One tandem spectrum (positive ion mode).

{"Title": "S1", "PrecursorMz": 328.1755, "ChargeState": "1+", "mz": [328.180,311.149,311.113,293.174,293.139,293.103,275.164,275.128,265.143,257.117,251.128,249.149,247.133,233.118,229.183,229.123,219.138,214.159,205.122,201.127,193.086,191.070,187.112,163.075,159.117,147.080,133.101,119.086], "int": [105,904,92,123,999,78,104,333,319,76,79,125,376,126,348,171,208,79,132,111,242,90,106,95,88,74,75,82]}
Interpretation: Likely formula C16H22O6 ([M+NH4]+, ion C16H26NO6+). (p = 1.00). RT 337 s.
Fragment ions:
  119.086 C9H11+
  133.101 C10H13+ (loss of C6H13NO6)
  147.080 C10H11O+ (loss of C6H15NO5)
  159.117 C12H15+ (loss of C4H11NO6)
  163.075 C10H11O2+ (loss of C6H15NO4)
  187.112 C13H15O+ (loss of C3H11NO5)
  193.086 C11H13O3+ (loss of C5H13NO3)
  201.127 C14H17O+ (loss of C2H9NO5)
  205.122 C13H17O2+ (loss of C3H9NO4)
  214.159 C15H20N+ (loss of CH6O6)
  219.138 C14H19O2+ (loss of C2H7NO4)
  229.123 C15H17O2+ (loss of CH9NO4)
  233.118 C14H17O3+ (loss of C2H9NO3)
  247.133 C15H19O3+ (loss of CH7NO3)
  249.149 C15H21O3+ (loss of CH5NO3)
  251.128 C14H19O4+ (loss of C2H7NO2)
  257.117 C16H17O3+ (loss of H9NO3)
  265.143 C15H21O4+ (loss of CH5NO2)
  275.128 C16H19O4+ (loss of 2 H2O + NH3)
  293.139 C16H21O5+ (loss of H2O + NH3)
  311.149 C16H23O6+ (loss of NH3)

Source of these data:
Source given for the study: Ocean Environmental Samples
Mass spectrometer: Q Exactive
Method: Q Exactive LC-MS
Study: 220420 PlumesBlooms EnvMetabOrbi
